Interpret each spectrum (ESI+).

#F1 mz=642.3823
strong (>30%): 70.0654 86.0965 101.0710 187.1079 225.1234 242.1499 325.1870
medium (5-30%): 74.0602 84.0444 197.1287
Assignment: Likely formula C29H51N7O9 ([M+H]+, ion C29H52N7O9+). Likely class: Carboxylic acids and derivatives. Confidence 0.98. Retention 166 s.
Annotated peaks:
- m/z 70.0654 C4H8N+
- m/z 74.0602 C3H8NO+
- m/z 84.0444 C4H6NO+
- m/z 86.0965 C5H12N+
- m/z 101.0710 C4H9N2O+
- m/z 187.1079 C8H15N2O3+
- m/z 197.1287 C10H17N2O2+
- m/z 225.1234 C11H17N2O3+
- m/z 242.1499 C11H20N3O3+
- m/z 325.1870 C15H25N4O4+

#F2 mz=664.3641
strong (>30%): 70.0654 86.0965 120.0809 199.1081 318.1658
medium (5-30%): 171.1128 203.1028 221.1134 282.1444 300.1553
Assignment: Likely formula C29H51N7O9 ([M+Na]+, ion C29H51N7NaO9+). Likely class: Carboxylic acids and derivatives. Another ion of the same compound would help confirm this. Confidence 0.92. Retention 167 s.
Annotated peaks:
- m/z 70.0654 C4H8N+
- m/z 86.0965 C5H12N+
- m/z 120.0809 C8H10N+
- m/z 171.1128 C8H15N2O2+
- m/z 199.1081 C9H15N2O3+
- m/z 203.1028 C8H15N2O4+
- m/z 221.1134 C8H17N2O5+

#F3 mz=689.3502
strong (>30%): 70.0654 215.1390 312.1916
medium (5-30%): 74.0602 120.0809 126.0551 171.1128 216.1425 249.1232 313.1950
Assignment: Likely formula C33H48N6O10 ([M+H]+, ion C33H49N6O10+). Likely class: Polypeptides. Confidence 0.99. Retention 167 s.
Annotated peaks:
- m/z 70.0654 C4H8N+
- m/z 74.0602 C3H8NO+
- m/z 120.0809 C8H10N+
- m/z 126.0551 C6H8NO2+
- m/z 171.1128 C8H15N2O2+
- m/z 215.1390 C10H19N2O3+
- m/z 249.1232 C13H17N2O3+
- m/z 312.1916 C15H26N3O4+
Possible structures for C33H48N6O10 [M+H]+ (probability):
- CC(C)C(NC(=O)C1CCCN1C(=O)C1CCCN1C(=O)C(NC(=O)C(Cc1ccccc1)NC(=O)C(N)CCC(=O)O)C(C)O)C(=O)O (in silico) 0.21
- none of these 0.79

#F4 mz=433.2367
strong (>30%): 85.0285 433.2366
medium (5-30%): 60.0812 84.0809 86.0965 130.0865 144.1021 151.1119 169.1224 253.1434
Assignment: Likely formula C20H36N2O6S ([M+H]+, ion C20H37N2O6S+). Confidence 0.91. Retention 169 s.
Annotated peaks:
- m/z 60.0812 C3H10N+
- m/z 84.0809 C5H10N+
- m/z 85.0285 C4H5O2+
- m/z 86.0965 C5H12N+
- m/z 130.0865 C6H12NO2+
- m/z 144.1021 C7H14NO2+
- m/z 151.1119 C10H15O+
- m/z 169.1224 C10H17O2+
- m/z 253.1434 C14H21O4+
- m/z 433.2366 C20H37N2O6S+ precursor
Possible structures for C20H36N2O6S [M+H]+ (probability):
- CCCCCC=CC(CC(=O)OC(CC(=O)[O-])C[N+](C)(C)C)SCC(N)C(=O)O (in silico) 0.14
- CCCCCC=CC(CC(=O)OC(CCC(=O)[O-])[N+](C)(C)C)SCC(N)C(=O)O (in silico) 0.03
- none of these 0.83

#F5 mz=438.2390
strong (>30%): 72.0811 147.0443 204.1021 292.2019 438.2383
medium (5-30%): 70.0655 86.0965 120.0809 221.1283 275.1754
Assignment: Tentative: Dicoumaroyl Spermidine (C25H31N3O4, [M+H]+), O=C(C=Cc1ccc(O)cc1)NCCCCNCCCNC(=O)C=Cc1ccc(O)cc1, or a close isomer. Compound class: Benzene and substituted derivatives. Retention 169 s.
Annotated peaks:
- m/z 72.0811 C4H10N+
- m/z 147.0443 C9H7O2+
- m/z 204.1021 C12H14NO2+
- m/z 221.1283 C12H17N2O2+
- m/z 275.1754 C16H23N2O2+
- m/z 292.2019 C16H26N3O2+
- m/z 438.2383 C25H32N3O4+ precursor

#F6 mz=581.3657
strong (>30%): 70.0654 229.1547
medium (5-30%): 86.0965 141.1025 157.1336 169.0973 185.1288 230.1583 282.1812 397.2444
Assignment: Likely formula C28H48N6O7 ([M+H]+, ion C28H49N6O7+). Likely class: Polypeptides. Confidence 0.99. Retention 170 s.
Annotated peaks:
- m/z 70.0654 C4H8N+
- m/z 86.0965 C5H12N+
- m/z 141.1025 C7H13N2O+
- m/z 157.1336 C8H17N2O+
- m/z 169.0973 C8H13N2O2+
- m/z 185.1288 C9H17N2O2+
- m/z 229.1547 C11H21N2O3+
- m/z 282.1812 C14H24N3O3+
- m/z 397.2444 C19H33N4O5+

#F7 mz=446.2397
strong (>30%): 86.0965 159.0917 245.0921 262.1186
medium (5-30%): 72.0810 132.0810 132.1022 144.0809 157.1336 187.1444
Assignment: Likely formula C22H31N5O5 ([M+H]+, ion C22H32N5O5+). Likely class: Polypeptides. Confidence 0.97. Retention 170 s.
Annotated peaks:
- m/z 72.0810 C4H10N+
- m/z 86.0965 C5H12N+
- m/z 132.0810 C9H10N+
- m/z 132.1022 C6H14NO2+
- m/z 144.0809 C10H10N+
- m/z 157.1336 C8H17N2O+
- m/z 159.0917 C10H11N2+
- m/z 187.1444 C9H19N2O2+
- m/z 245.0921 C13H13N2O3+
- m/z 262.1186 C13H16N3O3+
Possible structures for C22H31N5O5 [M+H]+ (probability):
- CC(C)CC(NC(=O)C(C)N)C(=O)NC(Cc1c[nH]c2ccccc12)C(=O)NCC(=O)O (in silico) 0.07
- CCC(C)C(NC(=O)C(C)N)C(=O)NC(Cc1c[nH]c2ccccc12)C(=O)NCC(=O)O (in silico) 0.03
- none of these 0.90

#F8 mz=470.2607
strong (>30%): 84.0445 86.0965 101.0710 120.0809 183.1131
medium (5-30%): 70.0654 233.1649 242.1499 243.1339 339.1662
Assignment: Likely formula C21H35N5O7 ([M+H]+, ion C21H36N5O7+). Confidence 0.92. Retention 170 s.
Annotated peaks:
- m/z 70.0654 C4H8N+
- m/z 84.0445 C4H6NO+
- m/z 86.0965 C5H12N+
- m/z 101.0710 C4H9N2O+
- m/z 120.0809 C8H10N+
- m/z 183.1131 C9H15N2O2+
- m/z 233.1649 C14H21N2O+
- m/z 242.1499 C11H20N3O3+
- m/z 243.1339 C11H19N2O4+
- m/z 339.1662 C15H23N4O5+

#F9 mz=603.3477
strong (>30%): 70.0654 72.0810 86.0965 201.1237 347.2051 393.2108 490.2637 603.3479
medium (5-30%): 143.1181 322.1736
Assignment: Likely formula C28H48N6O7 ([M+Na]+, ion C28H48N6NaO7+). Confidence 0.92. Retention 171 s.
Annotated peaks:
- m/z 70.0654 C4H8N+
- m/z 72.0810 C4H10N+
- m/z 86.0965 C5H12N+
- m/z 143.1181 C7H15N2O+
- m/z 201.1237 C9H17N2O3+
- m/z 322.1736 C14H25N3NaO4+
- m/z 393.2108 C17H30N4NaO5+
- m/z 490.2637 C22H37N5NaO6+
- m/z 603.3479 C28H48N6NaO7+ precursor

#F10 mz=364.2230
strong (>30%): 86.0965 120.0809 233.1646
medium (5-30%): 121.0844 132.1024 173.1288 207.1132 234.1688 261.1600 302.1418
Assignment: Likely formula C19H29N3O4 ([M+H]+, ion C19H30N3O4+). Confidence 0.93. Retention 173 s.
Annotated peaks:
- m/z 86.0965 C5H12N+
- m/z 120.0809 C8H10N+
- m/z 132.1024 C6H14NO2+
- m/z 173.1288 C8H17N2O2+
- m/z 207.1132 C11H15N2O2+
- m/z 233.1646 C14H21N2O+
- m/z 261.1600 C15H21N2O2+

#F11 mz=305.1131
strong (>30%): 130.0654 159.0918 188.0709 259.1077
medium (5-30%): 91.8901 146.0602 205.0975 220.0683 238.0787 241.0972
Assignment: Tentative: 2-(3-carboxypropanoylamino)-3-indol-3-ylpropanoic acid (C15H16N2O5, [M+H]+), O=C(O)CCC(O)=NC(Cc1c[nH]c2ccccc12)C(=O)O, or a close isomer. Retention 174 s.
Annotated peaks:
- m/z 130.0654 C9H8N+
- m/z 146.0602 C9H8NO+
- m/z 159.0918 C10H11N2+
- m/z 188.0709 C11H10NO2+
- m/z 205.0975 C11H13N2O2+
- m/z 241.0972 C14H13N2O2+ (CH2O2 + H2O lost)
- m/z 259.1077 C14H15N2O3+ (CH2O2 lost)

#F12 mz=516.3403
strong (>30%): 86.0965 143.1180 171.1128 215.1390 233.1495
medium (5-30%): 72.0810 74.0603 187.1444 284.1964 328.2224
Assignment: Likely formula C24H45N5O7 ([M+H]+, ion C24H46N5O7+). Likely class: Carboxylic acids and derivatives. Confidence 0.99. Retention 175 s.
Annotated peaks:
- m/z 72.0810 C4H10N+
- m/z 74.0603 C3H8NO+
- m/z 86.0965 C5H12N+
- m/z 143.1180 C7H15N2O+
- m/z 171.1128 C8H15N2O2+
- m/z 187.1444 C9H19N2O2+
- m/z 215.1390 C10H19N2O3+
- m/z 233.1495 C10H21N2O4+
- m/z 284.1964 C14H26N3O3+
- m/z 328.2224 C16H30N3O4+

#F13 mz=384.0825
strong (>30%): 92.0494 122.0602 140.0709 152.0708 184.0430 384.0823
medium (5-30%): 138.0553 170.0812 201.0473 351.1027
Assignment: Likely formula C16H15F2N3O4S ([M+H]+, ion C16H16F2N3O4S+). Confidence 0.92. Retention 176 s.
Annotated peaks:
- m/z 92.0494 C6H6N+
- m/z 122.0602 C7H8NO+
- m/z 152.0708 C8H10NO2+
- m/z 384.0823 C16H16F2N3O4S+ precursor
Possible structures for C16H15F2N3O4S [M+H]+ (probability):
- COc1ccnc(CSn2cnc3c2CCC2=C3OC(F)(F)O2)c1OC 0.16
- COc1ccnc(CSc2nc3cc(OC(F)F)c(O)cc3[nH]2)c1OC (in silico) 0.09
- Pantoprazole, COc1ccnc(CS(=O)c2nc3cc(OC(F)F)ccc3[nH]2)c1OC 0.04
- none of these 0.71

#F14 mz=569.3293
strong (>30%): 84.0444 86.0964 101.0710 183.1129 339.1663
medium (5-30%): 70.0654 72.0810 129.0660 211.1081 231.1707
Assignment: Likely formula C26H44N6O8 ([M+H]+, ion C26H45N6O8+). Likely class: Polypeptides. Confidence 0.94. Retention 182 s.
Annotated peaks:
- m/z 70.0654 C4H8N+
- m/z 72.0810 C4H10N+
- m/z 84.0444 C4H6NO+
- m/z 86.0964 C5H12N+
- m/z 101.0710 C4H9N2O+
- m/z 129.0660 C5H9N2O2+
- m/z 183.1129 C9H15N2O2+
- m/z 211.1081 C10H15N2O3+
- m/z 231.1707 C11H23N2O3+
- m/z 339.1663 C15H23N4O5+
Possible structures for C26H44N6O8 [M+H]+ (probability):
- CCC(C)C(NC(=O)C(CCC(N)=O)NC(=O)C(NC(=O)C1CCC(=O)N1)C(C)C)C(=O)NC(C(=O)O)C(C)C (in silico) 0.06
- CC(C)CC(NC(=O)C(CCC(N)=O)NC(=O)C(NC(=O)C1CCC(=O)N1)C(C)C)C(=O)NC(C(=O)O)C(C)C (in silico) 0.05
- none of these 0.89

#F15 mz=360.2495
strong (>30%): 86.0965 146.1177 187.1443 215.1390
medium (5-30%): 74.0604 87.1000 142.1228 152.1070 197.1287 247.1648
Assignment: Likely formula C17H33N3O5 ([M+H]+, ion C17H34N3O5+). Likely class: Polypeptides. Confidence 0.95. Retention 182 s.
Annotated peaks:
- m/z 74.0604 C3H8NO+
- m/z 86.0965 C5H12N+
- m/z 142.1228 C8H16NO+
- m/z 146.1177 C7H16NO2+
- m/z 152.1070 C9H14NO+
- m/z 187.1443 C9H19N2O2+
- m/z 197.1287 C10H17N2O2+
- m/z 215.1390 C10H19N2O3+
- m/z 247.1648 C11H23N2O4+

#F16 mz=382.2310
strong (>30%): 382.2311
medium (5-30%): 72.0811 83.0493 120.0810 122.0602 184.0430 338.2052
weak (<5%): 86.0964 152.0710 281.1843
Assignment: Likely formula C17H33N3O5 ([M+Na]+, ion C17H33N3NaO5+). Likely class: Polypeptides. Another ion of the same compound would help confirm this. Confidence 0.93. Retention 182 s.
Annotated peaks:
- m/z 72.0811 C4H10N+
- m/z 83.0493 C5H7O+
- m/z 86.0964 C5H12N+
- m/z 120.0810 C8H10N+
- m/z 122.0602 C7H8NO+
- m/z 152.0710 C8H10NO2+
- m/z 281.1843 C13H26N2NaO3+
- m/z 338.2052 C15H29N3NaO4+ (C2H4O lost)
- m/z 382.2311 C17H33N3NaO5+ precursor

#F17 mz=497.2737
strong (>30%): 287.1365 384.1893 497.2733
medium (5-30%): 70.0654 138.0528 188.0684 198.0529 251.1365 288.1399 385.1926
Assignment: Likely formula C25H38N4O5 ([M+Na]+, ion C25H38N4NaO5+). Likely class: Polypeptides. Confidence 0.99. Retention 185 s.
Annotated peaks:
- m/z 70.0654 C4H8N+
- m/z 138.0528 C5H9NNaO2+
- m/z 188.0684 C9H11NNaO2+
- m/z 198.0529 C10H9NNaO2+
- m/z 251.1365 C11H20N2NaO3+
- m/z 287.1365 C14H20N2NaO3+
- m/z 384.1893 C19H27N3NaO4+
- m/z 497.2733 C25H38N4NaO5+ precursor
Possible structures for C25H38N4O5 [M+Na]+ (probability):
- CCC(C)C(NC(=O)C1CCCN1C(=O)C(Cc1ccccc1)NC(=O)C(N)C(C)C)C(=O)O (in silico) 0.07
- CC(C)CC(NC(=O)C1CCCN1C(=O)C(Cc1ccccc1)NC(=O)C(N)C(C)C)C(=O)O (in silico) 0.06
- none of these 0.87

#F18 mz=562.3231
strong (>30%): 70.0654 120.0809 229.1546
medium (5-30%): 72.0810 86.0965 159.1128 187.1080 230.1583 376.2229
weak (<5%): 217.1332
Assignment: Likely formula C28H43N5O7 ([M+H]+, ion C28H44N5O7+). Likely class: Polypeptides. Confidence 0.99. Retention 191 s.
Annotated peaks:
- m/z 70.0654 C4H8N+
- m/z 72.0810 C4H10N+
- m/z 86.0965 C5H12N+
- m/z 120.0809 C8H10N+
- m/z 159.1128 C7H15N2O2+
- m/z 187.1080 C8H15N2O3+
- m/z 217.1332 C13H17N2O+
- m/z 229.1546 C11H21N2O3+
- m/z 376.2229 C20H30N3O4+

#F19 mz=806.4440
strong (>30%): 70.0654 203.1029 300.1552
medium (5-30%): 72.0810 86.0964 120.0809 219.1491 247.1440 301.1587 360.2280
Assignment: The ion is C42H60N7O9+. Likely class: Polypeptides. Confidence 0.99. Retention 192 s.
Annotated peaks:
- m/z 70.0654 C4H8N+
- m/z 72.0810 C4H10N+
- m/z 86.0964 C5H12N+
- m/z 120.0809 C8H10N+
- m/z 203.1029 C8H15N2O4+
- m/z 219.1491 C13H19N2O+
- m/z 247.1440 C14H19N2O2+
- m/z 300.1552 C13H22N3O5+
- m/z 360.2280 C20H30N3O3+

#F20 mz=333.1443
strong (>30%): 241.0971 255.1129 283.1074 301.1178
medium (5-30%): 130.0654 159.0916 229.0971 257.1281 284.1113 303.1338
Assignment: Likely formula C17H20N2O5 ([M+H]+, ion C17H21N2O5+). Confidence 0.92. Retention 196 s.
Annotated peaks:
- m/z 130.0654 C9H8N+
- m/z 159.0916 C10H11N2+
- m/z 229.0971 C13H13N2O2+
- m/z 241.0971 C14H13N2O2+ (C3H8O3 lost)
- m/z 255.1129 C15H15N2O2+ (C2H6O3 lost)
- m/z 257.1281 C15H17N2O2+ (C2H4O3 lost)
- m/z 283.1074 C16H15N2O3+ (CH6O2 lost)
- m/z 301.1178 C16H17N2O4+ (CH4O lost)
- m/z 303.1338 C16H19N2O4+ (CH2O lost)

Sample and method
Organism: Homo sapiens
Acquired on: Q Exactive
Study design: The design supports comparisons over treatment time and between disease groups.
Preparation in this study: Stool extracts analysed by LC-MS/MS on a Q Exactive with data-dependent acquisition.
Clinical group: inflammatory bowel disease
Time: week 0
Material: feces
Project: Untargeted Metabolomics Samples UCSD
Keywords: untargeted metabolomics, LCMS
Repository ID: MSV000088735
